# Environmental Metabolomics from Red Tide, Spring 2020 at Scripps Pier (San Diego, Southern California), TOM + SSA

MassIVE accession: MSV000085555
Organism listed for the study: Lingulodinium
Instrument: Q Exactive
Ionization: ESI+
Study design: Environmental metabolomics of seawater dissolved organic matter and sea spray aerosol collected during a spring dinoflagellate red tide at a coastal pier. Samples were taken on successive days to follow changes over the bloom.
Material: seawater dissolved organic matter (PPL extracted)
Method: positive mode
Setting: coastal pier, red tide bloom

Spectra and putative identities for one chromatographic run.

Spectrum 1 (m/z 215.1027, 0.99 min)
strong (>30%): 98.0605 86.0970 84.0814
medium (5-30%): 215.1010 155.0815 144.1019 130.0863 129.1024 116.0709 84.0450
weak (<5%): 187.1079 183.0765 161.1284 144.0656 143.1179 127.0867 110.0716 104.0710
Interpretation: Ion formula C9H15N2O4+; adduct and structure open. Likely class: Carboxylic acids and derivatives. Estimated probability 0.98.
Peak assignments: 84.0450 = C4H6NO+; 84.0814 = C5H10N+; 86.0970 = C5H12N+; 98.0605 = C5H8NO+; 116.0709 = C5H10NO2+ (loss of C4H5NO2); 130.0863 = C6H12NO2+ (loss of C3H3NO2); 143.1179 = C7H15N2O+ (loss of C2O3); 144.0656 = C6H10NO3+ (loss of C3H5NO); 144.1019 = C7H14NO2+ (loss of C2HNO2); 155.0815 = C7H11N2O2+ (loss of C2H4O2); 215.1010 = C9H15N2O4+ precursor

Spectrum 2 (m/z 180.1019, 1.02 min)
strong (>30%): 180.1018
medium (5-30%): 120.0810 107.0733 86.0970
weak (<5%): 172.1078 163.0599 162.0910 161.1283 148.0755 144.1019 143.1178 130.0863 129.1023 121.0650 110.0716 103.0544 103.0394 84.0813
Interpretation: Ion C10H14NO2+, likely [M+H]+ of C10H13NO2; structure open. Estimated probability 0.99.
Peak assignments: 84.0813 = C5H10N+ (loss of C5H4O2); 107.0733 = C7H9N+•; 121.0650 = C8H9O+ (loss of C2H5NO); 130.0863 = C6H12NO2+ (loss of C4H2); 148.0755 = C9H10NO+ (loss of CH4O); 162.0910 = C10H12NO+ (loss of H2O); 180.1018 = C10H14NO2+ precursor

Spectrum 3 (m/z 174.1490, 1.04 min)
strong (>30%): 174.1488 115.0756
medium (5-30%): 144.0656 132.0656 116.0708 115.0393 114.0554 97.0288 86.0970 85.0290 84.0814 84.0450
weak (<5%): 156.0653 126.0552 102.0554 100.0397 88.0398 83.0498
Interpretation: Ion formula C9H20NO2+; adduct and structure open. Estimated probability 1.00.
Peak assignments: 84.0450 = C4H6NO+ (loss of C5H14O); 84.0814 = C5H10N+ (loss of C4H10O2); 85.0290 = C4H5O2+ (loss of C5H15N); 86.0970 = C5H12N+ (loss of C4H8O2); 115.0756 = C6H11O2+ (loss of C3H9N); 116.0708 = C5H10NO2+ (loss of C4H10); 174.1488 = C9H20NO2+ precursor
Structure candidates for C9H20NO2 [M]+, most likely first: [(2R)-2-hydroxy-4-oxohexyl]-trimethylazanium, CCC(=O)CC(O)C[N+](C)(C)C (0.16); Butyrylcholine, CCCC(=O)OCC[N+](C)(C)C (0.05); none of these (0.79)

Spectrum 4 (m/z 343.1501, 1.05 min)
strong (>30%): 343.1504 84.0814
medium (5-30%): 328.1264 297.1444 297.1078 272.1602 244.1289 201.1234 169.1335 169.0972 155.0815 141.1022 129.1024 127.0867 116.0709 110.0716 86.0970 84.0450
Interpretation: Ion C15H23N2O7+, likely [M+H]+ of C15H22N2O7; structure open. Likely class: Carboxylic acids and derivatives. Estimated probability 0.93.
Peak assignments: 84.0450 = C4H6NO+; 84.0814 = C5H10N+; 86.0970 = C5H12N+; 116.0709 = C5H10NO2+; 127.0867 = C6H11N2O+; 141.1022 = C7H13N2O+; 155.0815 = C7H11N2O2+; 169.0972 = C8H13N2O2+; 169.1335 = C9H17N2O+; 201.1234 = C9H17N2O3+; 297.1078 = C13H17N2O6+ (loss of C2H6O); 297.1444 = C14H21N2O5+ (loss of CH2O2); 328.1264 = C14H20N2O7+•; 343.1504 = C15H23N2O7+ precursor
Structure candidates for C15H22N2O7 [M+H]+, most likely first: COC1=C(N2CCCC2C(=O)O)CC(O)(CO)CC1=NCC(=O)O (in silico) (0.10); CC=C(N=C1CC(O)(CO)CC(NCC(=O)O)=C1OC)C(=O)OC (in silico) (0.03); none of these (0.87)

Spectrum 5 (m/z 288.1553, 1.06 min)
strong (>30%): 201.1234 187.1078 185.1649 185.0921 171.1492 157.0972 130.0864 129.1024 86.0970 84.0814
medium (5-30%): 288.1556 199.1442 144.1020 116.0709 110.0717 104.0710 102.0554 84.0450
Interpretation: Ion C12H22N3O5+, likely [M+H]+ of C12H21N3O5; structure open. Estimated probability 0.97.
Peak assignments: 84.0450 = C4H6NO+; 84.0814 = C5H10N+; 86.0970 = C5H12N+; 102.0554 = C4H8NO2+; 104.0710 = C4H10NO2+; 110.0717 = C5H8N3+; 116.0709 = C5H10NO2+; 130.0864 = C6H12NO2+; 144.1020 = C7H14NO2+; 157.0972 = C7H13N2O2+; 171.1492 = C9H19N2O+; 185.0921 = C8H13N2O3+; 185.1649 = C10H21N2O+; 187.1078 = C8H15N2O3+; 199.1442 = C10H19N2O2+ (loss of C2H3NO3); 201.1234 = C9H17N2O3+ (loss of C3H5NO2); 288.1556 = C12H22N3O5+ precursor

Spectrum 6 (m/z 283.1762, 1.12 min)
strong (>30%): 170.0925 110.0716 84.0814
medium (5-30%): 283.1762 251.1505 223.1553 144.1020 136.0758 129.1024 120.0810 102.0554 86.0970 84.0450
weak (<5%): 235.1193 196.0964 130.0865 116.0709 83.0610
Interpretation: Ion C13H23N4O3+, likely [M+H]+ of C13H22N4O3; structure open. Likely class: Carboxylic acids and derivatives. Estimated probability 0.96.
Peak assignments: 84.0450 = C4H6NO+; 84.0814 = C5H10N+; 86.0970 = C5H12N+; 102.0554 = C4H8NO2+; 110.0716 = C5H8N3+; 116.0709 = C5H10NO2+; 136.0758 = C8H10NO+; 144.1020 = C7H14NO2+; 170.0925 = C7H12N3O2+; 223.1553 = C11H19N4O+ (loss of C2H4O2); 251.1505 = C12H19N4O2+ (loss of CH4O); 283.1762 = C13H23N4O3+ precursor
Structure candidates for C13H22N4O3 [M+H]+, most likely first: COC(=O)C(Cc1cnc[nH]1)NC(=O)C(N)CC(C)C (in silico) (0.05); COC(=O)C(CC(C)C)NC(=O)C(N)Cc1cnc[nH]1 (0.04); CCC(C)C(NC(=O)C(N)Cc1cnc[nH]1)C(=O)OC (in silico) (0.03); none of these (0.88)

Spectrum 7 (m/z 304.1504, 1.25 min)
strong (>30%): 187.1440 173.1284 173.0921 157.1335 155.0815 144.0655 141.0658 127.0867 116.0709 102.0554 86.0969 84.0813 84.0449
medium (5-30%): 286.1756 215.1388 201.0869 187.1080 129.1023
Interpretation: Ion C12H22N3O6+, likely [M+H]+ of C12H21N3O6; structure open. Estimated probability 0.98.
Peak assignments: 84.0449 = C4H6NO+; 84.0813 = C5H10N+; 86.0969 = C5H12N+; 102.0554 = C4H8NO2+; 116.0709 = C5H10NO2+; 127.0867 = C6H11N2O+; 141.0658 = C6H9N2O2+; 144.0655 = C6H10NO3+; 155.0815 = C7H11N2O2+; 157.1335 = C8H17N2O+; 173.0921 = C7H13N2O3+; 173.1284 = C8H17N2O2+; 187.1080 = C8H15N2O3+; 187.1440 = C9H19N2O2+; 201.0869 = C8H13N2O4+; 215.1388 = C10H19N2O3+ (loss of C2H3NO3)

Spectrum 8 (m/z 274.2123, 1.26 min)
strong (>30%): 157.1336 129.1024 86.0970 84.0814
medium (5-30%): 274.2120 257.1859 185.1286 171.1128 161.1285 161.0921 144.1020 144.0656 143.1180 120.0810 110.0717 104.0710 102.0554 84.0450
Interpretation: Ion C13H28N3O3+, likely [M+H]+ of C13H27N3O3; structure open. Likely class: Carboxylic acids and derivatives. Estimated probability 0.94.
Peak assignments: 84.0450 = C4H6NO+; 84.0814 = C5H10N+; 86.0970 = C5H12N+; 102.0554 = C4H8NO2+; 104.0710 = C4H10NO2+; 110.0717 = C5H8N3+; 143.1180 = C7H15N2O+; 144.0656 = C6H10NO3+; 144.1020 = C7H14NO2+; 157.1336 = C8H17N2O+; 161.0921 = C6H13N2O3+; 161.1285 = C7H17N2O2+; 171.1128 = C8H15N2O2+; 185.1286 = C9H17N2O2+ (loss of C4H11NO); 257.1859 = C13H25N2O3+ (loss of NH3); 274.2120 = C13H28N3O3+ precursor

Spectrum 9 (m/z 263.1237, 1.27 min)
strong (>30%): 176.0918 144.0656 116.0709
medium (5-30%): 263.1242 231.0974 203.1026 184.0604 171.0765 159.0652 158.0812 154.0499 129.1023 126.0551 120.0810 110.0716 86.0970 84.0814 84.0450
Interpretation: Ion C10H19N2O6+, likely [M+H]+ of C10H18N2O6; structure open. Likely class: Carboxylic acids and derivatives. Estimated probability 0.88.
Peak assignments: 84.0450 = C4H6NO+; 84.0814 = C5H10N+; 86.0970 = C5H12N+; 116.0709 = C5H10NO2+; 126.0551 = C6H8NO2+; 144.0656 = C6H10NO3+; 154.0499 = C7H8NO3+; 158.0812 = C7H12NO3+; 159.0652 = C7H11O4+; 171.0765 = C7H11N2O3+ (loss of C3H8O3); 176.0918 = C7H14NO4+ (loss of C3H5NO2); 184.0604 = C8H10NO4+ (loss of C2H9NO2); 203.1026 = C8H15N2O4+ (loss of C2H4O2); 231.0974 = C9H15N2O5+ (loss of CH4O); 263.1242 = C10H19N2O6+ precursor

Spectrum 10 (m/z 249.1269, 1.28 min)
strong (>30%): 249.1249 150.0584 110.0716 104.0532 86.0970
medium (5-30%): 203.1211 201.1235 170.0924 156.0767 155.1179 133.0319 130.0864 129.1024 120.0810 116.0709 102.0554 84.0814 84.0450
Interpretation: Ion C10H21N2O3S+, likely [M+H]+ of C10H20N2O3S; structure open. Likely class: Carboxylic acids and derivatives. Estimated probability 0.96.
Peak assignments: 84.0450 = C4H6NO+; 84.0814 = C5H10N+; 86.0970 = C5H12N+; 102.0554 = C4H8NO2+; 104.0532 = C4H10NS+; 116.0709 = C5H10NO2+; 130.0864 = C6H12NO2+; 133.0319 = C5H9O2S+; 150.0584 = C5H12NO2S+ (loss of C5H9NO); 155.1179 = C8H15N2O+ (loss of C2H6O2S); 201.1235 = C9H17N2O3+ (loss of CH4S); 203.1211 = C9H19N2OS+ (loss of CH2O2); 249.1249 = C10H21N2O3S+ precursor

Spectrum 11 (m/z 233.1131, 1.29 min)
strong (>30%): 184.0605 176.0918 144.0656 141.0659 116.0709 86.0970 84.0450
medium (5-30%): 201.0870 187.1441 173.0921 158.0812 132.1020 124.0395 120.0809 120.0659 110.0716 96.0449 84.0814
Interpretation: Ion C9H17N2O5+, likely [M+H]+ of C9H16N2O5; structure open. Likely class: Carboxylic acids and derivatives. Estimated probability 0.95.
Peak assignments: 84.0450 = C4H6NO+; 84.0814 = C5H10N+; 86.0970 = C5H12N+; 96.0449 = C5H6NO+; 116.0709 = C5H10NO2+; 124.0395 = C6H6NO2+; 132.1020 = C6H14NO2+; 141.0659 = C6H9N2O2+ (loss of C3H8O3); 144.0656 = C6H10NO3+ (loss of C3H7NO2); 158.0812 = C7H12NO3+ (loss of C2H5NO2); 173.0921 = C7H13N2O3+ (loss of C2H4O2); 176.0918 = C7H14NO4+ (loss of C2H3NO); 184.0605 = C8H10NO4+ (loss of CH7NO); 201.0870 = C8H13N2O4+ (loss of CH4O)

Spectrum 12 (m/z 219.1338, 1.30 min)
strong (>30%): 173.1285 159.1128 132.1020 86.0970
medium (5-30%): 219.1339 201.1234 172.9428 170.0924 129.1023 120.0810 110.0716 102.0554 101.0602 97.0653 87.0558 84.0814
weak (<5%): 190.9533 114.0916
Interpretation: Ion C9H19N2O4+, likely [M+H]+ of C9H18N2O4; structure open. Likely class: Carboxylic acids and derivatives. Estimated probability 0.95.
Peak assignments: 84.0814 = C5H10N+; 86.0970 = C5H12N+; 87.0558 = C3H7N2O+; 97.0653 = C6H9O+; 101.0602 = C5H9O2+; 102.0554 = C4H8NO2+; 114.0916 = C6H12NO+; 132.1020 = C6H14NO2+ (loss of C3H5NO2); 159.1128 = C7H15N2O2+ (loss of C2H4O2); 173.1285 = C8H17N2O2+ (loss of CH2O2); 201.1234 = C9H17N2O3+ (loss of H2O); 219.1339 = C9H19N2O4+ precursor
Structure candidates for C9H18N2O4 [M+H]+, most likely first: Serylleucine, CC(C)CC(NC(=O)C(N)CO)C(=O)O (0.20); Ser-Ile, CCC(C)C(NC(=O)C(N)CO)C(=O)O (0.08); none of these (0.72)

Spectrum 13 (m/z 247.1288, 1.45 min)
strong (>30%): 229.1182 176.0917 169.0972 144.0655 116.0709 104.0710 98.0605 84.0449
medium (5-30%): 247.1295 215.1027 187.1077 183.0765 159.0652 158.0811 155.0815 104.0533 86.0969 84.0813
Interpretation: Ion C10H19N2O5+, likely [M+H]+ of C10H18N2O5; structure open. Likely class: Carboxylic acids and derivatives. Estimated probability 0.99.
Peak assignments: 84.0449 = C4H6NO+; 84.0813 = C5H10N+; 86.0969 = C5H12N+; 98.0605 = C5H8NO+; 104.0710 = C4H10NO2+; 116.0709 = C5H10NO2+; 144.0655 = C6H10NO3+; 155.0815 = C7H11N2O2+ (loss of C3H8O3); 158.0811 = C7H12NO3+ (loss of C3H7NO2); 159.0652 = C7H11O4+ (loss of C3H8N2O); 169.0972 = C8H13N2O2+ (loss of C2H6O3); 176.0917 = C7H14NO4+ (loss of C3H5NO); 183.0765 = C8H11N2O3+ (loss of C2H8O2); 187.1077 = C8H15N2O3+ (loss of C2H4O2); 215.1027 = C9H15N2O4+ (loss of CH4O); 229.1182 = C10H17N2O4+ (loss of H2O); 247.1295 = C10H19N2O5+ precursor

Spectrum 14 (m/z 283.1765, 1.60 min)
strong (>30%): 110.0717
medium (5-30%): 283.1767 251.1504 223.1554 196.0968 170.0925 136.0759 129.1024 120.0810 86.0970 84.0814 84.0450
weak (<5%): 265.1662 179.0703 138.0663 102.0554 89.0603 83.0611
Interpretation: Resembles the [M+H]+ spectrum of Histidinyl-Leucine (CC(C)CC(NC(=O)C(N)Cc1c[nH]cn1)C(=O)O, m/z 269.1608); the precursor differs by +CH2. (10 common, 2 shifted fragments) So [M+H]+ of C13H22N4O3. Likely change: one more CH2 (methylated form or homolog). The formula is firmer than the structure.
Peak assignments: 83.0611 = C4H7N2+; 84.0450 = C4H6NO+; 84.0814 = C5H10N+; 86.0970 = C5H12N+; 110.0717 = C5H8N3+; 136.0759 = C8H10NO+; 138.0663 = C6H8N3O+; 170.0925 = C7H12N3O2+; 223.1554 = C11H19N4O+ (loss of C2H4O2); 251.1504 = C12H19N4O2+ (loss of CH4O); 265.1662 = C13H21N4O2+ (loss of H2O); 283.1767 = C13H23N4O3+ precursor

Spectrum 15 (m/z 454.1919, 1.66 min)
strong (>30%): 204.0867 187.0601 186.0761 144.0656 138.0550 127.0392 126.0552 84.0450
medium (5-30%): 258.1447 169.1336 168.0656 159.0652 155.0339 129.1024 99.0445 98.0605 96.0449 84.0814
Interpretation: Ion C18H32NO12+, likely [M+H]+ of C18H31NO12; structure open. Likely class: Organooxygen compounds. Estimated probability 0.98.
Peak assignments: 84.0450 = C4H6NO+; 84.0814 = C5H10N+; 96.0449 = C5H6NO+; 98.0605 = C5H8NO+; 99.0445 = C5H7O2+; 126.0552 = C6H8NO2+; 127.0392 = C6H7O3+; 138.0550 = C7H8NO2+; 144.0656 = C6H10NO3+; 155.0339 = C7H7O4+; 159.0652 = C7H11O4+; 168.0656 = C8H10NO3+; 186.0761 = C8H12NO4+; 187.0601 = C8H11O5+; 204.0867 = C8H14NO5+

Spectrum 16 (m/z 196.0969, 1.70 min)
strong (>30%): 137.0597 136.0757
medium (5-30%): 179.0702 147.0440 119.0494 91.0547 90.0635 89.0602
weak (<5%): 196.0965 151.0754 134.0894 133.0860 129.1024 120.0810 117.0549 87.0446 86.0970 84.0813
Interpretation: Neutral formula C10H13NO3 ([M+H]+); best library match Tyrosine methyl ester, SMILES COC(=O)C(N)Cc1ccc(O)cc1. Class: Carboxylic acids and derivatives.
Peak assignments: 91.0547 = C7H7+ benzyl/tropylium; 119.0494 = C8H7O+ (loss of C2H7NO2); 136.0757 = C8H10NO+ tyrosine immonium; 137.0597 = C8H9O2+ (loss of C2H5NO); 147.0440 = C9H7O2+ (loss of CH7NO); 151.0754 = C9H11O2+ (loss of CH3NO); 179.0702 = C10H11O3+ (loss of NH3); 196.0965 = C10H14NO3+ precursor

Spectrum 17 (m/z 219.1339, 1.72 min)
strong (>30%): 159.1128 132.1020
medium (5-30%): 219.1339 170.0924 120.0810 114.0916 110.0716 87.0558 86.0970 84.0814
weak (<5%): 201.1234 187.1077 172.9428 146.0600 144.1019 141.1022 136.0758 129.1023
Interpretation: Ion formula C9H19N2O4+; adduct and structure open. Likely class: Carboxylic acids and derivatives. Estimated probability 1.00.
Peak assignments: 84.0814 = C5H10N+; 86.0970 = C5H12N+; 87.0558 = C3H7N2O+; 114.0916 = C6H12NO+; 132.1020 = C6H14NO2+ (loss of C3H5NO2); 141.1022 = C7H13N2O+ (loss of C2H6O3); 144.1019 = C7H14NO2+ (loss of C2H5NO2); 159.1128 = C7H15N2O2+ (loss of C2H4O2); 187.1077 = C8H15N2O3+ (loss of CH4O); 201.1234 = C9H17N2O3+ (loss of H2O); 219.1339 = C9H19N2O4+ precursor

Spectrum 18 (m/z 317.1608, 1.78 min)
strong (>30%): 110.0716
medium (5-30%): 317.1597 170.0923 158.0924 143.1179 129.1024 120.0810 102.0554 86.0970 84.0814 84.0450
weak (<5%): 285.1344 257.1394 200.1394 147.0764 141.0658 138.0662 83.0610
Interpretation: Ion C16H21N4O3+, likely [M+H]+ of C16H20N4O3; structure open. Likely class: Carboxylic acids and derivatives. Estimated probability 0.94.
Peak assignments: 83.0610 = C4H7N2+; 84.0450 = C4H6NO+; 84.0814 = C5H10N+; 86.0970 = C5H12N+; 102.0554 = C4H8NO2+; 110.0716 = C5H8N3+; 143.1179 = C7H15N2O+; 147.0764 = C5H11N2O3+; 158.0924 = C6H12N3O2+; 170.0923 = C7H12N3O2+; 257.1394 = C14H17N4O+ (loss of C2H4O2); 317.1597 = C16H21N4O3+ precursor
Structure candidates for C16H20N4O3 [M+H]+, most likely first: COC(=O)C(Cc1ccccc1)NC(=O)C(N)Cc1cnc[nH]1 (in silico) (0.12); none of these (0.88)

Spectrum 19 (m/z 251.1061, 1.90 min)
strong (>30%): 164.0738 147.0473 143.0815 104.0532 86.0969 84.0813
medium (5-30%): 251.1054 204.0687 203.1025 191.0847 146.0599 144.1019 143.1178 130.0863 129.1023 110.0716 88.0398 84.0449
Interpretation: Ion C9H19N2O4S+, likely [M+H]+ of C9H18N2O4S; structure open. Likely class: Carboxylic acids and derivatives. Estimated probability 0.94.
Peak assignments: 84.0449 = C4H6NO+; 84.0813 = C5H10N+; 86.0969 = C5H12N+; 88.0398 = C3H6NO2+; 104.0532 = C4H10NS+; 130.0863 = C6H12NO2+; 143.0815 = C6H11N2O2+; 143.1178 = C7H15N2O+; 144.1019 = C7H14NO2+; 146.0599 = C9H8NO+; 147.0473 = C6H11O2S+; 164.0738 = C6H14NO2S+ (loss of C3H5NO2); 191.0847 = C7H15N2O2S+ (loss of C2H4O2); 203.1025 = C8H15N2O4+ (loss of CH4S); 204.0687 = C8H14NO3S+ (loss of CH5NO); 251.1054 = C9H19N2O4S+ precursor
Structure candidates for C9H18N2O4S [M+H]+, most likely first: COC(=O)C(CCSC)NC(=O)C(N)CO (in silico) (0.19); none of these (0.81)

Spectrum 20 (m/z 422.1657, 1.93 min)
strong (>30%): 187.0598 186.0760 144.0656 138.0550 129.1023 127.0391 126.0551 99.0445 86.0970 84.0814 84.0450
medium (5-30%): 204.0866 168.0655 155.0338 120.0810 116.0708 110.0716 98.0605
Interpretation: Ion formula C17H28NO11+; adduct and structure open. Likely class: Organooxygen compounds. Estimated probability 1.00.
Peak assignments: 84.0450 = C4H6NO+; 84.0814 = C5H10N+; 86.0970 = C5H12N+; 98.0605 = C5H8NO+; 99.0445 = C5H7O2+; 116.0708 = C5H10NO2+; 126.0551 = C6H8NO2+; 127.0391 = C6H7O3+; 138.0550 = C7H8NO2+; 144.0656 = C6H10NO3+; 155.0338 = C7H7O4+; 168.0655 = C8H10NO3+; 186.0760 = C8H12NO4+; 187.0598 = C8H11O5+; 204.0866 = C8H14NO5+

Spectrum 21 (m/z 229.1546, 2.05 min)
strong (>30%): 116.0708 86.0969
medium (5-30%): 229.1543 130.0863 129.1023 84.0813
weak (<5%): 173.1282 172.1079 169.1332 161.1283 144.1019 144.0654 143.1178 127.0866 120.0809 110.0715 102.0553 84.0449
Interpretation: Ion formula C11H21N2O3+; adduct and structure open. Likely class: Carboxylic acids and derivatives. Estimated probability 1.00.
Peak assignments: 84.0813 = C5H10N+; 86.0969 = C5H12N+; 116.0708 = C5H10NO2+; 130.0863 = C6H12NO2+ (loss of C5H9NO); 229.1543 = C11H21N2O3+ precursor

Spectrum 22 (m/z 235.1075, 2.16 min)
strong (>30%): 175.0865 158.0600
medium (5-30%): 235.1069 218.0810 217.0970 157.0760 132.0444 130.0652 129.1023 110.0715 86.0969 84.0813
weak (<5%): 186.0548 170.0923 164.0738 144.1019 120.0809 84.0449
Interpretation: Ion C12H15N2O3+, likely [M+H]+ of C12H14N2O3; structure open. Estimated probability 0.90.
Peak assignments: 84.0813 = C5H10N+; 130.0652 = C9H8N+; 132.0444 = C8H6NO+; 157.0760 = C10H9N2+ (loss of C2H6O3); 158.0600 = C10H8NO+ (loss of C2H7NO2); 175.0865 = C10H11N2O+ (loss of C2H4O2); 217.0970 = C12H13N2O2+ (loss of H2O); 218.0810 = C12H12NO3+ (loss of NH3); 235.1069 = C12H15N2O3+ precursor
Structure candidates for C12H14N2O3 [M+H]+, most likely first: COC(=O)C(N)CC1C(=O)Nc2ccccc21 (in silico) (0.15); COC(=O)CC1c2ccccc2NC(=O)C1N (0.05); COC(=O)C1CC2c3ccccc3NOC2N1 (0.05); COC(=O)C1CC2(O)c3ccccc3NC2N1 (0.05); none of these (0.70)

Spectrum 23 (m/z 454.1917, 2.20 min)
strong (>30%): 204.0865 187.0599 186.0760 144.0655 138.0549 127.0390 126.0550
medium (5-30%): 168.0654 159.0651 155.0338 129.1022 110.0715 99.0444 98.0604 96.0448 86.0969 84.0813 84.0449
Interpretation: Ion C18H32NO12+, likely [M+H]+ of C18H31NO12; structure open. Likely class: Organooxygen compounds. Estimated probability 0.99.
Peak assignments: 84.0449 = C4H6NO+; 84.0813 = C5H10N+; 86.0969 = C5H12N+; 96.0448 = C5H6NO+; 98.0604 = C5H8NO+; 99.0444 = C5H7O2+; 126.0550 = C6H8NO2+; 127.0390 = C6H7O3+; 138.0549 = C7H8NO2+; 144.0655 = C6H10NO3+; 155.0338 = C7H7O4+; 159.0651 = C7H11O4+; 168.0654 = C8H10NO3+; 186.0760 = C8H12NO4+; 187.0599 = C8H11O5+; 204.0865 = C8H14NO5+

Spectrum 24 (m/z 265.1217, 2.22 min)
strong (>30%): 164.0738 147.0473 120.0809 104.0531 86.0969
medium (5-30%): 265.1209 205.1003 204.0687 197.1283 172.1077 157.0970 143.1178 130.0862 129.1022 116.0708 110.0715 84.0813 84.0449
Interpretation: Ion C10H21N2O4S+, likely [M+H]+ of C10H20N2O4S; structure open. Likely class: Carboxylic acids and derivatives. Estimated probability 0.97.
Peak assignments: 84.0449 = C4H6NO+; 84.0813 = C5H10N+; 86.0969 = C5H12N+; 104.0531 = C4H10NS+; 116.0708 = C5H10NO2+; 130.0862 = C6H12NO2+; 143.1178 = C7H15N2O+; 147.0473 = C6H11O2S+; 157.0970 = C7H13N2O2+; 164.0738 = C6H14NO2S+; 197.1283 = C10H17N2O2+ (loss of H4O2S); 204.0687 = C8H14NO3S+ (loss of C2H7NO); 205.1003 = C8H17N2O2S+ (loss of C2H4O2); 265.1209 = C10H21N2O4S+ precursor

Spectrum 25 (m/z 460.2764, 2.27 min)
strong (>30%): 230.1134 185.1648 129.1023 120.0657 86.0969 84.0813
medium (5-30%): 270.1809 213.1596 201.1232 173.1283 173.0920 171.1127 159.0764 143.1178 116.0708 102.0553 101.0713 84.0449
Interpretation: Ion C20H38N5O7+, likely [M+H]+ of C20H37N5O7; structure open. Estimated probability 0.97.
Peak assignments: 84.0449 = C4H6NO+; 84.0813 = C5H10N+; 86.0969 = C5H12N+; 101.0713 = C4H9N2O+; 102.0553 = C4H8NO2+; 116.0708 = C5H10NO2+; 143.1178 = C7H15N2O+; 159.0764 = C6H11N2O3+; 171.1127 = C8H15N2O2+; 173.0920 = C7H13N2O3+; 173.1283 = C8H17N2O2+; 185.1648 = C10H21N2O+; 201.1232 = C9H17N2O3+; 213.1596 = C11H21N2O2+; 230.1134 = C9H16N3O4+; 270.1809 = C13H24N3O3+

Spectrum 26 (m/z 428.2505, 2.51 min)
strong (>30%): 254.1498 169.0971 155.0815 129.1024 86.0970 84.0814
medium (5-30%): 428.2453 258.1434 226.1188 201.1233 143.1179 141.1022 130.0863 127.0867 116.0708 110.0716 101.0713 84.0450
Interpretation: Ion formula C19H34N5O6+; adduct and structure open. This ion alone may not settle the call. Estimated probability 0.90.
Peak assignments: 84.0450 = C4H6NO+; 84.0814 = C5H10N+; 86.0970 = C5H12N+; 101.0713 = C4H9N2O+; 110.0716 = C5H8N3+; 116.0708 = C5H10NO2+; 127.0867 = C6H11N2O+; 130.0863 = C6H12NO2+; 141.1022 = C7H13N2O+; 143.1179 = C7H15N2O+; 155.0815 = C7H11N2O2+; 169.0971 = C8H13N2O2+; 201.1233 = C9H17N2O3+; 226.1188 = C10H16N3O3+; 254.1498 = C12H20N3O3+

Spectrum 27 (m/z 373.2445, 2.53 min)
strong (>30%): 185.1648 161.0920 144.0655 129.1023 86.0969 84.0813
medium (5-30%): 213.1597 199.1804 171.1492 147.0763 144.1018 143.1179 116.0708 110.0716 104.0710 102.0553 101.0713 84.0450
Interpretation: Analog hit: leucylvalyllysine | CC(C)CC(N)C(=O)NC(C(=O)NC(CCCCN)C(=O)O)C(C)C | [M+H]+ | delta +13.9793 | +O -H2. (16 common, 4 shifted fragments) So [M+H]+ of C17H32N4O5. The formula is firmer than the structure.
Peak assignments: 84.0450 = C4H6NO+; 84.0813 = C5H10N+; 86.0969 = C5H12N+; 101.0713 = C4H9N2O+; 102.0553 = C4H8NO2+; 110.0716 = C5H8N3+; 116.0708 = C5H10NO2+; 144.0655 = C6H10NO3+; 147.0763 = C5H11N2O3+; 161.0920 = C6H13N2O3+; 185.1648 = C10H21N2O+; 213.1597 = C11H21N2O2+

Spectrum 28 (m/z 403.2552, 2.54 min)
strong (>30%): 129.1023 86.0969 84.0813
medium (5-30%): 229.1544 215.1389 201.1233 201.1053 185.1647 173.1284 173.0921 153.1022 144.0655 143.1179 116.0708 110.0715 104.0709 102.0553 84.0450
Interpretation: Ion C18H35N4O6+, likely [M+H]+ of C18H34N4O6; structure open. Estimated probability 0.95.
Peak assignments: 84.0450 = C4H6NO+; 84.0813 = C5H10N+; 86.0969 = C5H12N+; 102.0553 = C4H8NO2+; 104.0709 = C4H10NO2+; 110.0715 = C5H8N3+; 116.0708 = C5H10NO2+; 143.1179 = C7H15N2O+; 144.0655 = C6H10NO3+; 153.1022 = C8H13N2O+; 173.0921 = C7H13N2O3+; 173.1284 = C8H17N2O2+; 185.1647 = C10H21N2O+; 201.1233 = C9H17N2O3+; 215.1389 = C10H19N2O3+; 229.1544 = C11H21N2O3+

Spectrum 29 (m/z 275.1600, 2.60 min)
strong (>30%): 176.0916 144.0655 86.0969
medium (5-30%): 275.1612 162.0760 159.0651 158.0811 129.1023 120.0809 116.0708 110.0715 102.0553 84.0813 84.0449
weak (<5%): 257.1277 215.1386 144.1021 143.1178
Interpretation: Ion C12H23N2O5+, likely [M+H]+ of C12H22N2O5; structure open. Likely class: Carboxylic acids and derivatives. Estimated probability 0.99.
Peak assignments: 84.0449 = C4H6NO+; 84.0813 = C5H10N+; 86.0969 = C5H12N+; 102.0553 = C4H8NO2+; 116.0708 = C5H10NO2+; 144.0655 = C6H10NO3+; 144.1021 = C7H14NO2+; 158.0811 = C7H12NO3+; 159.0651 = C7H11O4+; 162.0760 = C6H12NO4+; 176.0916 = C7H14NO4+ (loss of C5H9NO); 215.1386 = C10H19N2O3+ (loss of C2H4O2); 275.1612 = C12H23N2O5+ precursor
